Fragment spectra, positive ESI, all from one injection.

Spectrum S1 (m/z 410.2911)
# dominant, 50-100%
410.291 [C23H40NO5+ (precursor)]
# intermediate, 10-50%
109.101 [C8H13+],189.164 [C14H21+],67.055 [C5H7+],60.081 [C3H10N+],119.086 [C9H11+],85.029 [C4H5O2+],133.101 [C10H13+],99.081 [C6H11O+],81.070 [C6H9+]
# minor, 0-10%
95.086 [C7H11+],91.054 [C7H7+],107.086 [C8H11+],93.070 [C7H9+],147.117 [C11H15+],71.086 [C5H11+],121.101 [C9H13+],123.117 [C9H15+],207.175 [C14H23O+],105.070 [C8H9+],236.074,79.055 [C6H7+],144.102 [C7H14NO2+],135.117 [C10H15+],69.070 [C5H9+],161.133 [C12H17+],85.065 [C5H9O+],227.091 [C11H15O5+]
What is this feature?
CAR 16:3;O, C23H39NO5, [M+H]+; acylcarnitine by its class-specific fragments. Retention time: 275 s.

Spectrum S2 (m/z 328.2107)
# dominant, 50-100%
148.061 [C5H10NO4+],130.050 [C5H8NO3+],98.984,247.040,246.032
# intermediate, 10-50%
85.029 [C4H5O2+],298.131,84.045 [C4H6NO+],102.055 [C4H8NO2+],81.070 [C6H9+],95.086 [C7H11+],121.101 [C9H13+],163.148 [C12H19+],107.086 [C8H11+],282.009,268.121,328.209 [C17H30NO5+ (precursor)],93.070 [C7H9+],67.055 [C5H7+],257.117,238.109,135.117 [C10H15+],97.065 [C6H9O+]
# minor, 0-10%
197.081 [C10H13O4+],83.086 [C6H11+],109.101 [C8H13+],69.070 [C5H9+],287.130
Best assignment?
Level 3: CAR 10:2;O | C17H29NO5 | [M+H]+. Retention time: 275 s.

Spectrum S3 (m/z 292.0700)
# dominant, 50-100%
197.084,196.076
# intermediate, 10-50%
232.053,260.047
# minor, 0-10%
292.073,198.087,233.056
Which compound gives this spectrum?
Unassigned. Retention time: 276 s.

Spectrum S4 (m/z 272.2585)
# dominant, 50-100%
254.248 [C16H32NO+ (H2O lost)]
# intermediate, 10-50%
224.238 [C15H30N+ (CH4O2 lost)],81.070 [C6H9+],95.086 [C7H11+],236.238 [C16H30N+ (2 H2O lost)],83.086 [C6H11+]
# minor, 0-10%
69.070 [C5H9+],56.050 [C3H6N+],209.097,130.050,255.252,109.102 [C8H13+],55.055 [C4H7+],67.055 [C5H7+],255.102,97.101 [C7H13+],57.071 [C4H9+],93.070 [C7H9+],121.101 [C9H13+],79.055 [C6H7+],107.086 [C8H11+],105.034,135.117 [C10H15+],71.086 [C5H11+],125.096,82.065 [C5H8N+],91.055 [C7H7+],84.045
Which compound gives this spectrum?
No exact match. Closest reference: SPB 17:1;O2 ([M+H]+ 286.2741), shifted by -14.0157 (-CH2). That gives C16H33NO2 ([M+H]+). Reads as one CH2 fewer (demethylated form or lower homolog). Treat the relationship as a lead only. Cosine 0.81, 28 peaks. Retention time: 277 s.

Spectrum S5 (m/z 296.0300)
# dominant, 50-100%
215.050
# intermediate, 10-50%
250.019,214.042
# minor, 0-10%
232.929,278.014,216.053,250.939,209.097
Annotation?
Not annotated. Retention time: 278 s.

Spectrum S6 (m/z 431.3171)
# dominant, 50-100%
97.065 [C6H9O+],395.295 [C27H39O2+ (2 H2O lost)],431.317 [C27H43O4+ (precursor)]
# intermediate, 10-50%
177.128 [C12H17O+],88.040,95.086 [C7H11+],413.306 [C27H41O3+ (H2O lost)],367.301 [C26H39O+ (CH2O2 + H2O lost)],130.050,377.285 [C27H37O+ (3 H2O lost)],269.190 [C19H25O+],81.070 [C6H9+],109.102 [C8H13+],119.086 [C9H11+],147.117 [C11H15+],159.117 [C12H15+],107.086 [C8H11+],133.101 [C10H13+],297.221 [C21H29O+],173.133 [C13H17+],121.101 [C9H13+],109.065 [C7H9O+],149.097 [C10H13O+],255.211 [C19H27+],396.298,145.101 [C11H13+],135.117 [C10H15+],161.133 [C12H17+]
Best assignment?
Best structure, with high confidence: CC(CCCC(C)C1CCC2C3C(O)CC4=CC(=O)CCC4(C)C3CCC12C)C(=O)O (C27H42O4, [M+H]+). Confidence 0.94. Retention time: 278 s.
Chance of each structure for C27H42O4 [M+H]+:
CC(CCCC(C)C1CCC2C3C(O)CC4=CC(=O)CCC4(C)C3CCC12C)C(=O)O: 0.94
something else: 0.06

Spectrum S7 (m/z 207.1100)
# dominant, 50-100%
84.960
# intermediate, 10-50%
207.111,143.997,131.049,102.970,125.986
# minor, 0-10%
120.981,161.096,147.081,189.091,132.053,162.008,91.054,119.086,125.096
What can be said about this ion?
No annotation. Retention time: 279 s.

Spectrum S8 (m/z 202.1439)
# dominant, 50-100%
114.128 [C7H16N+ (C3H4O3 lost)]
# intermediate, 10-50%
137.096 [C9H13O+ (CH7NO2 lost)],100.076 [C5H10NO+],119.086 [C9H11+ (CH9NO3 lost)],160.133 [C8H18NO2+ (C2H2O lost)],186.050,156.139 [C9H18NO+ (CH2O2 lost)],125.006,107.086 [C8H11+ (C2H9NO3 lost)]
# minor, 0-10%
95.086 [C7H11+],93.070 [C7H9+],57.070 [C4H9+],109.101 [C8H13+ (C2H7NO3 lost)],121.101 [C9H13+ (CH7NO3 lost)],149.096 [C10H13O+ (2 H2O + NH3 lost)],105.034 [C7H5O+ (C3H15NO2 lost)],167.107 [C10H15O2+ (H2O + NH3 lost)],157.050,165.091,86.097 [C5H12N+],155.107 [C9H15O2+ (CH5NO lost)],69.070 [C5H9+],139.003,91.054 [C7H7+],120.089,138.100,133.050,97.101 [C7H13+]
Best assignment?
Likely formula C10H19NO3 ([M+H]+, ion C10H20NO3+). Confidence 0.98. Retention time: 279 s.
Chance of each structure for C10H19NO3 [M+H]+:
N-Acetylaminooctanoic acid, CCCCCCC(NC(C)=O)C(=O)O: 0.44
something else: 0.56

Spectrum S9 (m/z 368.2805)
# dominant, 50-100%
85.029 [C4H5O2+]
# intermediate, 10-50%
368.280 [C21H38NO4+ (precursor)],60.081 [C3H10N+]
# minor, 0-10%
189.164 [C14H21+],81.070 [C6H9+],144.102,95.086,109.101,69.070,123.117
Identity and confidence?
Lipid: CAR 14:2 (C21H37NO4, [M+H]+). Retention time: 279 s.

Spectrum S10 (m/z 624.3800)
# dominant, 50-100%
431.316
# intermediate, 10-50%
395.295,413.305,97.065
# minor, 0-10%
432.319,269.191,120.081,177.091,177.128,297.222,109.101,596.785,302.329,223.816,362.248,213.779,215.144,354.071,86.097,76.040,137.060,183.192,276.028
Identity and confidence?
Unassigned. Retention time: 280 s.

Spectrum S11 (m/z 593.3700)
# dominant, 50-100%
417.337 [C27H45O3+],399.326 [C27H43O2+]
# intermediate, 10-50%
141.018 [C6H5O4+],97.065 [C6H9O+],381.316 [C27H41O+],177.128 [C12H17O+],180.102,95.086 [C7H11+],85.029 [C4H5O2+]
# minor, 0-10%
303.170,69.070 [C5H9+],418.340,159.117 [C12H15+],109.101 [C8H13+],81.070 [C6H9+],271.205 [C19H27O+],121.101 [C9H13+],149.096 [C10H13O+],161.133,109.065,119.086,131.034,173.096,147.118,447.350,121.065,269.191,107.086
Which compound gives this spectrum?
Likely formula C33H52O9 ([M+H]+, ion C33H53O9+). Confidence 0.96. Retention time: 280 s.

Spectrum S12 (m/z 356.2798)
# dominant, 50-100%
85.029 [C4H5O2+],356.280 [C20H38NO4+ (precursor)]
# intermediate, 10-50%
60.081 [C3H10N+],97.101 [C7H13+]
# minor, 0-10%
297.206 [C17H29O4+ (C3H9N lost)],83.086 [C6H11+],69.070 [C5H9+],177.164 [C13H21+],195.175,144.102
Which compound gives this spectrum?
CAR 13:1, C20H37NO4, [M+H]+; acylcarnitine by its class-specific fragments. Retention time: 281 s.

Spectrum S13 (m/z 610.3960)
# dominant, 50-100%
417.337 [C27H45O3+]
# intermediate, 10-50%
399.326 [C27H43O2+],381.316 [C27H41O+],97.065 [C6H9O+],141.018 [C6H5O4+],177.128 [C12H17O+]
# minor, 0-10%
418.340,271.207 [C19H27O+],95.086 [C7H11+],109.101 [C8H13+],253.196 [C19H25+],85.029 [C4H5O2+],159.118 [C12H15+],109.065,147.117,81.070,145.101
Best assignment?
Likely formula C33H52O9 ([M+NH4]+, ion C33H56NO9+). Class: Steroids and steroid derivatives. Confidence 0.96. Retention time: 281 s.

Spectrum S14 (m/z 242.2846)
# dominant, 50-100%
242.285 [C16H36N+ (precursor)]
# intermediate, 10-50%
57.070 [C4H9+],71.086 [C5H11+],85.101 [C6H13+]
# minor, 0-10%
130.050,207.102,161.097,202.048,179.107,189.091,130.159 [C8H20N+],133.102,147.079,69.070 [C5H9+],95.086,83.086 [C6H11+],114.128 [C7H16N+],79.055,119.086
What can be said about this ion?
Composition C16H36N+; not identified further. Confidence 1.00. Retention time: 283 s.

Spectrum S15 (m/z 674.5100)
# dominant, 50-100%
59.050 [C3H7O+]
# intermediate, 10-50%
117.091 [C6H13O2+],175.133 [C9H19O3+],383.125
# minor, 0-10%
57.034 [C3H5O+],233.175,180.102,115.075
Which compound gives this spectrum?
Best structure, with high confidence: PPG (11), CC(O)COC(C)COC(C)COC(C)COC(C)COC(C)COC(C)COC(C)COC(C)COC(C)COC(C)CO (C33H68O12, [M+NH4]+). Class: Organooxygen compounds. Confidence 0.93. Retention time: 284 s.
Chance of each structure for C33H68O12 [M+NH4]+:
PPG (11), CC(O)COC(C)COC(C)COC(C)COC(C)COC(C)COC(C)COC(C)COC(C)COC(C)COC(C)CO: 0.93
something else: 0.07

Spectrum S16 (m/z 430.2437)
# dominant, 50-100%
191.180 [C14H23+],81.070 [C6H9+],95.086 [C7H11+],109.101 [C8H13+]
# intermediate, 10-50%
137.133 [C10H17+],135.117 [C10H15+],219.175 [C15H23O+],121.101 [C9H13+],155.107 [C9H15O2+],107.086 [C8H11+],123.117 [C9H15+],201.164 [C15H21+],137.096 [C9H13O+],69.070 [C5H9+],93.070 [C7H9+]
# minor, 0-10%
177.164 [C13H21+],163.112 [C11H15O+],181.123 [C11H17O2+],159.117 [C12H15+],97.101 [C7H13+],83.086 [C6H11+],141.091 [C8H13O2+],119.086 [C9H11+],237.185 [C15H25O2+],161.133 [C12H17+],83.049,149.133,67.055
Annotation?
Likely formula C21H32O8 ([M+NH4]+, ion C21H36NO8+). Confidence 0.96. Retention time: 284 s.

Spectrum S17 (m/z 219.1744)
# dominant, 50-100%
219.175 [C15H23O+ (precursor)]
# intermediate, 10-50%
91.054 [C7H7+],203.143 [C14H19O+ (CH4 lost)]
# minor, 0-10%
172.954,159.117 [C12H15+ (C3H8O lost)],163.075,173.096,145.101 [C11H13+ (C4H10O lost)],81.070 [C6H9+],84.045,121.101 [C9H13+ (C6H10O lost)],119.086 [C9H11+],95.086 [C7H11+],109.101 [C8H13+],191.106,102.055,136.076,137.096 [C9H13O+ (C6H10 lost)],201.128,155.086,105.070 [C8H9+],145.065,105.034 [C7H5O+],90.055,183.117,74.931,93.070 [C7H9+],204.093
Identity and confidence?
Composition C15H23O+; not identified further. Confidence 1.00. Retention time: 285 s.

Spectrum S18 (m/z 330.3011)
# dominant, 50-100%
60.045 [C2H6NO+]
# intermediate, 10-50%
294.279 [C19H36NO+ (2 H2O lost)],67.055 [C5H7+]
# minor, 0-10%
264.270 [C18H34N+ (CH6O3 lost)],109.102 [C8H13+],249.036,85.029 [C4H5O2+],81.070 [C6H9+],69.070,95.086,247.039,292.264,57.070,117.070,98.984
Best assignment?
Likely formula C19H39NO3 ([M+H]+, ion C19H40NO3+). Confidence 0.94. Retention time: 287 s.
Chance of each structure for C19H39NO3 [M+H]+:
Penaresidin A, CCC(C)C(O)CCCCCCCCCCC1NC(CO)C1O: 0.06
CCC(C)CC(O)CCCCCCCCCC1NC(CO)C1O: 0.04
something else: 0.90

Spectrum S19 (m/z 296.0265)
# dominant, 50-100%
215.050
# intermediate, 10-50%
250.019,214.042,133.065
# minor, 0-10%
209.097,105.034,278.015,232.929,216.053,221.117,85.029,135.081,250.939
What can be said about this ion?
Unknown. Retention time: 289 s.

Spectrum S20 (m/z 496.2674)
# dominant, 50-100%
311.258 [C19H35O3+]
# intermediate, 10-50%
83.086 [C6H11+],81.070 [C6H9+],69.070 [C5H9+]
# minor, 0-10%
95.086 [C7H11+],121.101 [C9H13+],97.101 [C7H13+],312.262,57.034 [C3H5O+],135.117 [C10H15+],67.055 [C5H7+],93.070 [C7H9+],109.101 [C8H13+],88.039,57.071,149.133,55.055,237.221,123.117
Which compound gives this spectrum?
Composition C22H43NO9P+; not identified further. Class: Glycerophospholipids. Confidence 1.00. Retention time: 290 s.

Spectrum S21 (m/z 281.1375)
# dominant, 50-100%
135.081 [C9H11O+],107.086 [C8H11+]
# intermediate, 10-50%
217.047,69.034 [C4H5O+],215.048,218.051,216.036,85.029 [C4H5O2+],91.054 [C7H7+],83.049 [C5H7O+],57.034 [C3H5O+],216.054,129.055 [C6H9O3+]
# minor, 0-10%
111.044 [C6H7O2+],61.029 [C2H5O2+],214.042,91.039 [C3H7O3+],119.086 [C9H11+],131.086 [C10H11+],253.018,105.034 [C7H5O+],147.065 [C6H11O4+],252.015,95.086 [C7H11+],81.034 [C5H5O+],133.065 [C9H9O+],254.013,55.055 [C4H7+]
What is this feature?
Composition C15H21O5+; not identified further. Confidence 1.00. Retention time: 292 s.
Chance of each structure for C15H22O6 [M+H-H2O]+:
Cc1ccc(C2OC(CO)C(O)C(C(O)CO)O2)cc1C: 0.27
Cc1ccc(C2OCC(O)C(C(O)C(O)CO)O2)cc1C: 0.09
Cc1ccc(C2OCC(O)C(C(O)C(O)CO)O2)c(C)c1: 0.07
something else: 0.57

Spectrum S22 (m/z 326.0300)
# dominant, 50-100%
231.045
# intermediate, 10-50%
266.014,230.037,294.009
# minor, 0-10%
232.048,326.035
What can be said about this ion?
No annotation. Retention time: 292 s.

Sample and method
Organism: Homo sapiens
MS platform: Q Exactive
Extract: methanol
Method: C18 positive ESI, Q Exactive
Material: urine
Clinical group: healthy
Study: Amerindians UrbanizationGradient
Keywords: feces, urine, skin, urban
Repository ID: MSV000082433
